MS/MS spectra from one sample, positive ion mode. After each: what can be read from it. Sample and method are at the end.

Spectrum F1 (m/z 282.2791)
Strong: [97.1013 [C7H13+] 111.1170 [C8H15+] 114.0915 [C6H12NO+] 135.1169 [C10H15+] 247.2420 [C18H31+] 265.2527 [C18H33O+] 282.2794 [precursor]]
Weak: [95.0857 [C7H11+] 100.0759 [C5H10NO+] 109.1013 [C8H13+] 111.0806 [C7H11O+] 121.1012 [C9H13+] 123.1169 [C9H15+] 128.1071 [C7H14NO+] 142.1227 [C8H16NO+] 149.1325 [C11H17+] 156.1384 [C9H18NO+] 163.1481]
Which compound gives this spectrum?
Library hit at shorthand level: FA 18:1 amide | C18H35NO | [M+H]+. The chain is known only by its carbons and double bonds. RT 26.5 min.

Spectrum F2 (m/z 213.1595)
Strong: [98.0966 [C6H12N+] 112.1122 [C7H14N+] 138.1278 [C9H16N+] 153.1386 [C9H17N2+] 213.1594 [precursor]]
Weak: [95.0856 96.0810 [C6H10N+] 113.1075 114.0914 [C6H12NO+] 156.1383]
Identity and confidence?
Likely formula C11H20N2O2 ([M+H]+, ion C11H21N2O2+). Confidence 0.90. RT 28.3 min.

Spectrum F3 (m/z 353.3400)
Strong: [95.0857 [C7H11+] 97.1013 [C7H13+] 109.1013 [C8H13+] 111.1170 [C8H15+] 123.1170 [C9H15+] 125.1326 [C9H17+] 127.1118 [C8H15O+] 135.1169 [C10H15+] 137.1325 [C10H17+] 149.1325 [C11H17+] 151.1482 [C11H19+] 165.1638 [C12H21+] 191.1794 [C14H23+] 193.1948 [C14H25+]]
Weak: [121.1014 [C9H13+] 163.1482 [C12H19+] 177.1638 [C13H21+] 179.1794 [C13H23+]]
Annotation?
Likely formula C23H44O2 ([M+H]+, ion C23H45O2+). Confidence 0.93. RT 25.6 min.

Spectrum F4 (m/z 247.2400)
Strong: [135.1168 [C10H15+] 247.2419 [precursor]]
Weak: [93.0701 [C7H9+] 95.0856 [C7H11+] 107.0856 [C8H11+] 109.1013 [C8H13+] 121.1012 [C9H13+] 123.1169 [C9H15+] 137.1323 [C10H17+] 149.0596 149.1325 [C11H17+] 151.1481 [C11H19+] 163.1481 [C12H19+] 165.1638 [C12H21+] 177.1638 [C13H21+] 191.1067 191.1793 [C14H23+] 229.1583]
What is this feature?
Composition C18H31+; not identified further. Confidence 1.00. RT 26.8 min.

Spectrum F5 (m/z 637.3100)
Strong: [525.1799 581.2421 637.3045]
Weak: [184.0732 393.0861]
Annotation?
Not annotated. RT 26.0 min.

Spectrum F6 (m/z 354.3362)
Strong: [95.0856 [C7H11+] 97.1013 [C7H13+] 100.0758 [C5H10NO+] 103.0754 [C5H11O2+] 109.1012 [C8H13+] 281.2951 282.2979 284.2947 [C18H38NO+] 295.2995 [C20H39O+] 321.3265 322.3299 326.3414 [C21H44NO+] 336.3261 [C22H42NO+]]
Weak: [111.1168 [C8H15+] 123.1167 [C9H15+] 163.1327 312.3259 [C20H42NO+]]
Best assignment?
Composition C22H44NO2+; not identified further. Confidence 0.99. RT 30.7 min.

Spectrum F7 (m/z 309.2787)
Strong: [95.0857 [C7H11+] 97.1012 [C7H13+] 109.1013 [C8H13+] 111.1170 [C8H15+] 113.0598 [C6H9O2+] 123.1169 [C9H15+] 137.0961 [C9H13O+] 137.1325 [C10H17+] 151.1481 [C11H19+] 165.1273 [C11H17O+] 165.1636 [C12H21+] 179.1430 [C12H19O+] 179.1794 [C13H23+] 183.1378 [C11H19O2+] 207.1742 [C14H23O+] 273.2577 [C20H33+] 291.2682 [C20H35O+] 309.2777 [precursor]]
Which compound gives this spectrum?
Composition C20H37O2+; not identified further. Confidence 1.00. RT 27.6 min.

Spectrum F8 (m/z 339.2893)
Strong: [95.0857 [C7H11+] 97.1013 [C7H13+] 109.1013 [C8H13+] 121.1012 [C9H13+] 135.1169 [C10H15+] 265.2526 [C18H33O+] 339.2901 [precursor]]
Weak: [107.0857 [C8H11+] 111.1169 [C8H15+] 123.1169 [C9H15+] 137.1325 [C10H17+] 139.1117 [C9H15O+] 149.1325 [C11H17+] 151.1482 [C11H19+] 163.1481 [C12H19+] 165.1638 [C12H21+] 177.1638 [C13H21+] 247.2420 [C18H31+]]
Annotation?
Composition C21H39O3+; not identified further. Confidence 1.00. RT 26.9 min.

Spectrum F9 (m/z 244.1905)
Strong: [95.0856 [C7H11+] 97.1013 [C7H13+] 107.0856 [C8H11+] 121.1011 [C9H13+] 163.1481 [C12H19+] 181.1585 [C12H21O+] 198.1850 [C12H24NO+] 227.1639 [C13H23O3+]]
Weak: [93.0699 97.0649 [C6H9O+] 99.0805 109.1012 111.0805 [C7H11O+] 111.1169 [C8H15+] 123.1168 [C9H15+] 125.0961 [C8H13O+] 135.1167 244.1924 [precursor]]
What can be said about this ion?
Composition C13H26NO3+; not identified further. Confidence 1.00. RT 29.2 min.

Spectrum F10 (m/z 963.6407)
Strong: [103.0389 [C4H7O3+] 297.2790 [C19H37O2+] 341.3049 [C21H41O3+]]
Weak: [155.0101 [C3H8O5P+] 216.0614 283.0181 309.2788 [C20H37O2+] 310.3067 421.2745 482.3156 526.2930 703.5482]
Identity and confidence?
Composition C46H97N2O14P2+; not identified further. Another ion of the same compound would help confirm this. Confidence 0.91. RT 25.5 min.

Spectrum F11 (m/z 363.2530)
Strong: [95.0857 [C7H11+] 97.1012 [C7H13+] 107.0856 [C8H11+] 109.1012 [C8H13+] 111.1171 [C8H15+] 121.1012 [C9H13+] 123.1169 [C9H15+] 137.0961 [C9H13O+] 149.0234 [C8H5O3+] 163.1484 [C12H19+] 345.3141]
Weak: [123.0804 [C8H11O+] 135.1170 [C10H15+] 137.1325 [C10H17+] 149.1329 [C11H17+] 151.1486 [C11H19+] 153.0911 [C9H13O2+] 307.1082]
What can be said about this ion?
Likely formula C22H34O4 ([M+H]+, ion C22H35O4+). Likely class: Benzene and substituted derivatives. Confidence 0.93. RT 27.4 min.

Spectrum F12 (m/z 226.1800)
Strong: [95.0857 [C7H11+] 107.0856 [C8H11+] 131.0856 [C10H11+] 163.1482 [C12H19+] 173.1325 [C13H17+] 180.1746 [C12H22N+] 191.1431 [C13H19O+] 208.1695 [C13H22NO+] 209.1535 [C13H21O2+] 226.1801 [precursor]]
Weak: [93.0700 [C7H9+] 109.1013 [C8H13+] 111.0806 [C7H11O+] 121.1012 [C9H13+] 147.1169 [C11H15+] 149.1325 [C11H17+] 181.1585 [C12H21O+] 198.1852 [C12H24NO+]]
What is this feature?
Composition C13H24NO2+; not identified further. Confidence 1.00. RT 27.5 min.

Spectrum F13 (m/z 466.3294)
Strong: [294.3155 [C20H40N+] 312.3263 [C20H42NO+] 392.2925 [C20H43NO4P+] 448.3187 [C23H47NO5P+] 466.3289 [precursor]]
Weak: [103.0391 [C4H7O3+] 155.0105 [C3H8O5P+]]
What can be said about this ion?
Likely formula C23H48NO6P ([M+H]+, ion C23H49NO6P+). Confidence 0.97. RT 27.4 min.

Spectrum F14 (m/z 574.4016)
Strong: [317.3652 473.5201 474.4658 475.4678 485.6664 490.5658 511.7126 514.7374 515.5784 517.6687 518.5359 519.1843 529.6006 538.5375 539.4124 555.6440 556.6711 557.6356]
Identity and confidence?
Unassigned. RT 30.3 min.

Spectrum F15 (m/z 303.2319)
Strong: [135.0804 [C9H11O+] 149.0598 [C9H9O2+] 177.0910 [C11H13O2+] 191.1066 [C12H15O2+] 201.1273 [C14H17O+] 217.1585 [C15H21O+] 219.1378 [C14H19O2+] 303.2323 [precursor]]
Weak: [123.1169 [C9H15+] 149.0962 [C10H13O+] 151.0754 [C9H11O2+] 173.0960 [C12H13O+] 175.1117 [C12H15O+] 205.1221 [C13H17O2+] 215.1432 [C15H19O+] 232.1695 233.1539 [C15H21O2+] 285.2213 [C20H29O+]]
Which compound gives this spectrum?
Composition C20H31O2+; not identified further. Confidence 0.99. RT 25.3 min.

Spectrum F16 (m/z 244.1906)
Strong: [95.0857 [C7H11+] 97.1013 [C7H13+] 107.0857 [C8H11+] 121.1012 [C9H13+] 163.1482 [C12H19+] 181.1586 [C12H21O+] 198.1852 [C12H24NO+] 209.1535 [C13H21O2+] 227.1642 [C13H23O3+]]
Weak: [93.0701 [C7H9+] 97.0649 [C6H9O+] 111.0806 [C7H11O+] 111.1170 [C8H15+] 123.1172 125.0963 [C8H13O+] 133.1012 [C10H13+] 173.1322 [C13H17+] 191.1431 [C13H19O+]]
Annotation?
Composition C13H26NO3+; not identified further. Confidence 1.00. RT 27.6 min.

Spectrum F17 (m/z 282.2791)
Strong: [97.1013 [C7H13+] 247.2419 [C18H31+] 265.2526 [C18H33O+] 282.2793 [precursor]]
Weak: [95.0857 [C7H11+] 100.0758 [C5H10NO+] 109.1013 [C8H13+] 111.0806 [C7H11O+] 111.1170 [C8H15+] 114.0914 [C6H12NO+] 121.1012 [C9H13+] 123.1169 [C9H15+] 128.1071 [C7H14NO+] 135.1169 [C10H15+] 142.1226 [C8H16NO+] 149.1325 [C11H17+] 156.1383 [C9H18NO+] 163.1482]
Identity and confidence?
FA 18:1 amide, C18H35NO, [M+H]+ (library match). RT 25.4 min.

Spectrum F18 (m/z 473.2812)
Strong: [361.1566 [C20H26O4P+] 417.2188 [C24H34O4P+] 473.2818 [precursor]]
Weak: [305.0937 [C16H18O4P+] 319.1095 363.1721]
Best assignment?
Likely formula C28H41O4P ([M+H]+, ion C28H42O4P+). Confidence 0.92. RT 30.3 min.
Structure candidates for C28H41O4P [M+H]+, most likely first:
CC(C)(C)c1cc2c(c(C(C)(C)C)c1)OP(=O)(O)Oc1c-2cc(C(C)(C)C)cc1C(C)(C)C (49%)
CCCc1cc2c(c(C(C)(C)C)c1)OP(=O)(O)Oc1c(cc(CCC)cc1C(C)(C)C)CC2 (3%)
not listed (48%)

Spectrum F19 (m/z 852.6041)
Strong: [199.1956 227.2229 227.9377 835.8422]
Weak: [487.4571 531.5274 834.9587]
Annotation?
Unassigned. RT 29.9 min.

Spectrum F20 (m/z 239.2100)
Strong: [182.1537 [C11H20NO+] 196.1693 [C12H22NO+] 222.1850 [C14H24NO+] 239.2116 [precursor]]
Weak: [98.0964 [C6H12N+] 124.1120 [C8H14N+] 125.0960 [C8H13O+] 126.1276 [C8H16N+] 127.1309 138.1276 [C9H16N+] 139.1117 [C9H15O+] 139.1230 [C8H15N2+] 140.1263 156.1380 [C9H18NO+] 164.1433 [C11H18N+] 165.1272 178.1590 [C12H20N+] 221.2012 [C14H25N2+]]
Best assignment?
Composition C14H27N2O+; not identified further. Confidence 0.95. RT 29.0 min.

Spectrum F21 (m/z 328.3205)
Strong: [267.2681 [C18H35O+] 268.3000 [C18H38N+] 310.3105 [C20H40NO+] 328.3218 [precursor]]
Weak: [242.2841 244.1777]
Annotation?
Likely formula C20H41NO2 ([M+H]+, ion C20H42NO2+). Confidence 0.86. RT 28.2 min.
Structure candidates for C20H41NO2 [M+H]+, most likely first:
N-[(2S,3R)-3-hydroxyoctadecan-2-yl]acetamide, CCCCCCCCCCCCCCCC(O)C(C)NC(C)=O (10%)
N-(18-hydroxyoctadecyl)acetamide, CC(=O)NCCCCCCCCCCCCCCCCCCO (7%)
NAE 18:0, CCCCCCCCCCCCCCCCCC(=O)NCCO (4%)
not listed (79%)

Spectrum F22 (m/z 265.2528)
Strong: [95.0857 [C7H11+] 97.1013 [C7H13+] 135.1169 [C10H15+] 247.2421 [C18H31+] 265.2527 [precursor]]
Weak: [97.0650 [C6H9O+] 107.0856 [C8H11+] 109.1013 [C8H13+] 111.0806 [C7H11O+] 111.1170 [C8H15+] 121.1013 [C9H13+] 123.1170 [C9H15+] 125.0963 [C8H13O+] 137.1326 [C10H17+] 139.1119 [C9H15O+] 149.1326 [C11H17+] 151.1482 [C11H19+] 163.1482 [C12H19+]]
Best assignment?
Composition C18H33O+; not identified further. Confidence 1.00. RT 25.7 min.

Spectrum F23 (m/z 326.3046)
Strong: [95.0857 [C7H11+] 97.1013 [C7H13+] 109.1013 [C8H13+] 111.1169 [C8H15+] 123.1169 [C9H15+] 137.1327 [C10H17+] 249.2583 [C18H33+] 267.2682 [C18H35O+] 296.2944 [C19H38NO+] 298.3104 [C19H40NO+] 308.2945 [C20H38NO+]]
Weak: [96.0886 99.0806 [C6H11O+] 124.1204 151.1482 [C11H19+] 214.0854 280.3006 [C19H38N+] 284.2949 [C18H38NO+]]
Which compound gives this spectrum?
Likely formula C20H39NO2 ([M+H]+, ion C20H40NO2+). Confidence 0.96. RT 26.5 min.
Structure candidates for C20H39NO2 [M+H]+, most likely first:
N-(2-oxoethyl)octadecanamide, CCCCCCCCCCCCCCCCCC(=O)NCC=O (36%)
not listed (64%)

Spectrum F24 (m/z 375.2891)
Strong: [97.1013 [C7H13+] 111.1169 [C8H15+] 179.0701 [C10H11O3+] 189.0908 [C12H13O2+] 189.1273 [C13H17O+] 193.0858 [C11H13O3+] 203.1066 [C13H15O2+] 203.1428 [C14H19O+] 207.1014 [C12H15O3+] 217.1221 [C14H17O2+] 221.1170 [C13H17O3+] 229.1583 [C16H21O+] 231.1378 [C15H19O2+] 245.1536 [C16H21O2+] 259.1691 [C17H23O2+] 273.1848 [C18H25O2+] 357.2789 [C24H37O2+] 375.2935 [precursor]]
Which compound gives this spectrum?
Composition C24H39O3+; not identified further. Confidence 0.92. RT 28.2 min.

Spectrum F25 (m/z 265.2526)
Strong: [95.0857 [C7H11+] 97.1013 [C7H13+] 247.2419 [C18H31+] 265.2526 [precursor]]
Weak: [107.0855 [C8H11+] 109.1013 [C8H13+] 111.0806 [C7H11O+] 111.1170 [C8H15+] 121.1012 [C9H13+] 123.1170 [C9H15+] 135.1169 [C10H15+] 137.1324 [C10H17+] 149.1325 [C11H17+] 151.1481 [C11H19+] 163.1481 [C12H19+] 165.1637 [C12H21+] 177.1637 [C13H21+] 191.1794 [C14H23+]]
What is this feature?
Composition C18H33O+; not identified further. Confidence 1.00. RT 27.7 min.

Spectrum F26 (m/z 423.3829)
Strong: [95.0856 [C7H11+] 97.1013 [C7H13+] 109.1012 [C8H13+] 111.0805 [C7H11O+] 111.1169 [C8H15+] 121.1012 [C9H13+] 123.1169 [C9H15+] 137.1324 [C10H17+] 139.1118 [C9H15O+] 149.1324 [C11H17+] 151.1481 [C11H19+] 163.1481 [C12H19+] 165.1637 [C12H21+] 177.1636 [C13H21+] 191.1794 [C14H23+] 387.3623 [C27H47O+] 405.3726 [C27H49O2+]]
Weak: [135.1168 [C10H15+]]
What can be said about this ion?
Composition C27H51O3+; not identified further. Confidence 0.93. RT 26.0 min.

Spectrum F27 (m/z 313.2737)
Strong: [95.0856 [C7H11+] 257.2473 [C16H33O2+] 313.2737 [precursor]]
Weak: [97.1013 [C7H13+] 103.0754 [C5H11O2+] 109.1013 [C8H13+] 110.1046 111.1169 [C8H15+] 117.0911 [C6H13O2+] 123.1169 [C9H15+] 125.1324 [C9H17+] 137.1325 [C10H17+] 151.1481 [C11H19+] 221.2260 [C16H29+] 239.2368 [C16H31O+] 267.2686 [C18H35O+] 268.2718 285.2980]
Annotation?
Composition C19H37O3+; not identified further. Likely class: Glycerolipids. Confidence 1.00. RT 25.9 min.

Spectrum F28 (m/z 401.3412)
Strong: [175.1119 [C12H15O+] 383.3312 [C27H43O+] 401.3416 [precursor]]
Weak: [95.0858 [C7H11+] 177.1275 [C12H17O+] 207.2108 365.3210 [C27H41+]]
What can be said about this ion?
Composition C27H45O2+; not identified further. Confidence 1.00. RT 30.1 min.

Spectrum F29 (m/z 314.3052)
Strong: [97.1013 [C7H13+] 283.2632 [C18H35O2+] 314.3074 [precursor]]
Weak: [95.0857 111.1169 [C8H15+] 268.3000 [C18H38N+] 296.2947 [C19H38NO+]]
Identity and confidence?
Composition C19H40NO2+; not identified further. Confidence 0.99. RT 27.9 min.

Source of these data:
Species: Homo sapiens
Instrument: LTQ Orbitrap Velos
Sample metadata: material: primary human airway epithelial cells; time: 48 h; method: lipidomics LC-MS/MS positive mode, HSS T3 column, LTQ Orbitrap Velos; treatment: icMERS-CoV infection
Title: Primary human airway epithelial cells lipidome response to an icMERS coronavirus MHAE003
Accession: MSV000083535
